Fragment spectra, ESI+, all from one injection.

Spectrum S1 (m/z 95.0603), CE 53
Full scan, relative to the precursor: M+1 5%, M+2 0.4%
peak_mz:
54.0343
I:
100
The ion is C5H7N2+. RT 26.5 min.
Fragment ions: 54.0343 C3H4N+ (loss of C2H3N)

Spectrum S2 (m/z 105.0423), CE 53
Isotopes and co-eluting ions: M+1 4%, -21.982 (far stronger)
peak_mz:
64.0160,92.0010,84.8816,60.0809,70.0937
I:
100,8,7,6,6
The ion is C4H6N2Na+. Another ion of the same compound would help confirm this. RT 26.2 min.
Fragment ions: 64.0160 C2H3NNa+ (loss of C2H3N)

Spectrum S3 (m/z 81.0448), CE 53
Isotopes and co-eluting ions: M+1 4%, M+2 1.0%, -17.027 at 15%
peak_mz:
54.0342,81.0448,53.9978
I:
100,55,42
C4H5N2+; most likely C4H4N2 as [M+H]+. No structure assigned. RT 26.8 min.
Fragment ions: 54.0342 C3H4N+ (loss of HCN); 81.0448 C4H5N2+ precursor
Candidates for C4H4N2 [M+H]+, with the chance of each: Pyrimidine, c1cncnc1 (0.30); Pyrazine, c1cnccn1 (0.17); Succinonitrile, N#CCCC#N (0.09); Pyridazine, c1ccnnc1 (0.08); cyclobut-3-ene-1,2-diimine, N=c1ccc1=N (0.06); none of these (0.30)

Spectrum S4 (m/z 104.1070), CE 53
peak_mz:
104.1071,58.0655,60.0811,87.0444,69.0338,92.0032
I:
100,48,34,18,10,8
The ion is C5H14NO+. Class: Organonitrogen compounds. RT 26.4 min.
Fragment ions: 58.0655 C3H8N+ (loss of C2H6O); 60.0811 C3H10N+ (loss of C2H4O); 104.1071 C5H14NO+ precursor

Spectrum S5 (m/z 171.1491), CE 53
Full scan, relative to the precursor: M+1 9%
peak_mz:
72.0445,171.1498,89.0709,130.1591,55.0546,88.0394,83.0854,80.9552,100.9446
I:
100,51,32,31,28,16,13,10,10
C9H19N2O+; most likely C9H18N2O as [M+H]+. No structure assigned. RT 26.2 min.
Fragment ions: 55.0546 C4H7+; 72.0445 C3H6NO+ (loss of C6H13N); 83.0854 C6H11+ (loss of C3H8N2O); 89.0709 C3H9N2O+ (loss of C6H10); 171.1498 C9H19N2O+ precursor
Candidates for C9H18N2O [M+H]+, with the chance of each: 3-Cyclohexyl-1,1-dimethylurea, CN(C)C(=O)NC1CCCCC1 (0.44); none of these (0.56)

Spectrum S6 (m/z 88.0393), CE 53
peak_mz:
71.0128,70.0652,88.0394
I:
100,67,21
The ion is C3H6NO2+. RT 26.4 min.
Fragment ions: 71.0128 C3H3O2+ (loss of NH3); 88.0394 C3H6NO2+ precursor

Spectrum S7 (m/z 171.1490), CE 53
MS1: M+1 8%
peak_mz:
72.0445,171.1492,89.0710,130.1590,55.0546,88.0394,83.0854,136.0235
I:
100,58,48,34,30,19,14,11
C9H19N2O+; most likely C9H18N2O as [M+H]+. No structure assigned. RT 26.6 min.
Fragment ions: 55.0546 C4H7+; 72.0445 C3H6NO+ (loss of C6H13N); 83.0854 C6H11+ (loss of C3H8N2O); 89.0710 C3H9N2O+ (loss of C6H10); 171.1492 C9H19N2O+ precursor
Candidates for C9H18N2O [M+H]+, with the chance of each: 3-Cyclohexyl-1,1-dimethylurea, CN(C)C(=O)NC1CCCCC1 (0.44); none of these (0.56)

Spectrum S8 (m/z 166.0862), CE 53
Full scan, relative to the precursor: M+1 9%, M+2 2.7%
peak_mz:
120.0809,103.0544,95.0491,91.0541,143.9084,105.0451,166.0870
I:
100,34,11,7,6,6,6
C9H11NO2, seen as [M+H]+; assigned to Phenylalanine, NC(Cc1ccccc1)C(=O)O. Class: Carboxylic acids and derivatives. RT 26.2 min.
Fragment ions: 91.0541 C7H7+ benzyl/tropylium; 95.0491 C6H7O+ (loss of C3H5NO); 103.0544 C8H7+ (loss of CH5NO2); 120.0809 C8H10N+ phenylalanine immonium; 166.0870 C9H12NO2+ precursor
Candidates for C9H11NO2 [M+H]+, with the chance of each: Phenylalanine, NC(Cc1ccccc1)C(=O)O (0.95); none of these (0.05)

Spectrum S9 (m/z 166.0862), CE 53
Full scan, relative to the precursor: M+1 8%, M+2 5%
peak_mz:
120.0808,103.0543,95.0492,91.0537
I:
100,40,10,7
C9H11NO2, seen as [M+H]+; assigned to Phenylalanine, NC(Cc1ccccc1)C(=O)O. Class: Carboxylic acids and derivatives. RT 27.0 min.
Fragment ions: 91.0537 C7H7+ benzyl/tropylium; 95.0492 C6H7O+ (loss of C3H5NO); 103.0543 C8H7+ (loss of CH5NO2); 120.0808 C8H10N+ phenylalanine immonium
Candidates for C9H11NO2 [M+H]+, with the chance of each: Phenylalanine, NC(Cc1ccccc1)C(=O)O (0.95); none of these (0.05)

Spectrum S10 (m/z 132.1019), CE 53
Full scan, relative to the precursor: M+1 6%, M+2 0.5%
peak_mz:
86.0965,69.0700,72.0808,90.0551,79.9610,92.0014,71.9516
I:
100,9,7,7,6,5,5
The ion is C6H14NO2+. Class: Carboxylic acids and derivatives. RT 26.5 min.
Fragment ions: 69.0700 C5H9+ (loss of CH5NO2); 72.0808 C4H10N+ (loss of C2H4O2); 86.0965 C5H12N+ (loss of CH2O2); 90.0551 C3H8NO2+ (loss of C3H6)

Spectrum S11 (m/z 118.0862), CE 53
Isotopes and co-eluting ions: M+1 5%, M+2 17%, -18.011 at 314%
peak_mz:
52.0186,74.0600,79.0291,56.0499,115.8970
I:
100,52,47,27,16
The ion is C5H12NO2+. RT 26.6 min.
Fragment ions: 52.0186 C3H2N+ (loss of C2H10O2); 56.0499 C3H6N+ (loss of C2H6O2); 74.0600 C3H8NO+ (loss of C2H4O)

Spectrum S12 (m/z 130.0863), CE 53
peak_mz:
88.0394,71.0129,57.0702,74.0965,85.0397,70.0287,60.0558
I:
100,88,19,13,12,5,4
C6H12NO2+; most likely C6H11NO2 as [M+H]+. No structure assigned. RT 26.9 min.
Fragment ions: 57.0702 C4H9+ (loss of C2H3NO2); 70.0287 C3H4NO+ (loss of C3H8O); 71.0129 C3H3O2+ (loss of C3H9N); 74.0965 C4H12N+ (loss of C2O2); 88.0394 C3H6NO2+ (loss of C3H6)
Candidates for C6H11NO2 [M+H]+, with the chance of each: CC(C)NC(=O)C=CO (in silico) (0.09); 3-propoxyprop-2-enamide, CCCOC=CC(N)=O (0.03); 3-hydroxy-N-propylprop-2-enamide, CCCNC(=O)C=CO (0.03); none of these (0.85)

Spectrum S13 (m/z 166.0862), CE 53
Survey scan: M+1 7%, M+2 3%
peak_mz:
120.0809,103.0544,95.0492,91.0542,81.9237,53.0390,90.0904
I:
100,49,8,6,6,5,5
C9H11NO2, seen as [M+H]+; assigned to Phenylalanine, NC(Cc1ccccc1)C(=O)O. Class: Carboxylic acids and derivatives. RT 26.6 min.
Fragment ions: 53.0390 C4H5+; 91.0542 C7H7+ benzyl/tropylium; 95.0492 C6H7O+ (loss of C3H5NO); 103.0544 C8H7+ (loss of CH5NO2); 120.0809 C8H10N+ phenylalanine immonium
Candidates for C9H11NO2 [M+H]+, with the chance of each: Phenylalanine, NC(Cc1ccccc1)C(=O)O (0.95); none of these (0.05)

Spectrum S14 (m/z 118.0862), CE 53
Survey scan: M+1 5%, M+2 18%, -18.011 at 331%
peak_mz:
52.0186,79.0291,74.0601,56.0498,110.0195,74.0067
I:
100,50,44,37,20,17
The ion is C5H12NO2+. RT 26.2 min.
Fragment ions: 52.0186 C3H2N+ (loss of C2H10O2); 56.0498 C3H6N+ (loss of C2H6O2); 74.0601 C3H8NO+ (loss of C2H4O)

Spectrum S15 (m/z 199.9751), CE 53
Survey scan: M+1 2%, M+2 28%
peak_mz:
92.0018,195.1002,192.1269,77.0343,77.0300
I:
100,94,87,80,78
Unassigned. RT 26.5 min.

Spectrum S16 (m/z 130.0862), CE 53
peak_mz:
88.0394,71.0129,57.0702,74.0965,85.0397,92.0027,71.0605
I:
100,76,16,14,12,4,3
C6H12NO2+; most likely C6H11NO2 as [M+H]+. No structure assigned. RT 26.5 min.
Fragment ions: 57.0702 C4H9+ (loss of C2H3NO2); 71.0129 C3H3O2+ (loss of C3H9N); 74.0965 C4H12N+ (loss of C2O2); 88.0394 C3H6NO2+ (loss of C3H6)
Candidates for C6H11NO2 [M+H]+, with the chance of each: CC(C)NC(=O)C=CO (in silico) (0.09); 3-propoxyprop-2-enamide, CCCOC=CC(N)=O (0.03); 3-hydroxy-N-propylprop-2-enamide, CCCNC(=O)C=CO (0.03); none of these (0.85)

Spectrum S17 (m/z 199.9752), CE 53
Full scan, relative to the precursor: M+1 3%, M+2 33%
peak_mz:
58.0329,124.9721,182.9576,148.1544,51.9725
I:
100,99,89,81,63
Unassigned. RT 26.1 min.

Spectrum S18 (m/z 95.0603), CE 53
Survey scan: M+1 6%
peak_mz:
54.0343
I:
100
The ion is C5H7N2+. RT 26.8 min.
Fragment ions: 54.0343 C3H4N+ (loss of C2H3N)

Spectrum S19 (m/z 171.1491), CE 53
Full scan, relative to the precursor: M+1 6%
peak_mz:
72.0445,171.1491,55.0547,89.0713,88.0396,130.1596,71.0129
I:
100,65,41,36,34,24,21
C9H19N2O+; most likely C9H18N2O as [M+H]+. No structure assigned. RT 26.9 min.
Fragment ions: 55.0547 C4H7+; 72.0445 C3H6NO+ (loss of C6H13N); 89.0713 C3H9N2O+ (loss of C6H10); 171.1491 C9H19N2O+ precursor
Candidates for C9H18N2O [M+H]+, with the chance of each: 3-Cyclohexyl-1,1-dimethylurea, CN(C)C(=O)NC1CCCCC1 (0.16); N,N,4,4,6-pentamethyl-5,6-dihydro-1,3-oxazin-2-amine, CC1CC(C)(C)N=C(N(C)C)O1 (0.05); none of these (0.79)

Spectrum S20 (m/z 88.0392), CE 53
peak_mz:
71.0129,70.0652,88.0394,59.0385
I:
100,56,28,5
The ion is C3H6NO2+. RT 26.7 min.
Fragment ions: 71.0129 C3H3O2+ (loss of NH3); 88.0394 C3H6NO2+ precursor

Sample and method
MS platform: Thermo Q Exactive Orbitrap
Study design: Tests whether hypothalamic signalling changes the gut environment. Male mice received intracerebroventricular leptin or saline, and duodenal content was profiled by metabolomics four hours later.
Run type: pooled QC
Sample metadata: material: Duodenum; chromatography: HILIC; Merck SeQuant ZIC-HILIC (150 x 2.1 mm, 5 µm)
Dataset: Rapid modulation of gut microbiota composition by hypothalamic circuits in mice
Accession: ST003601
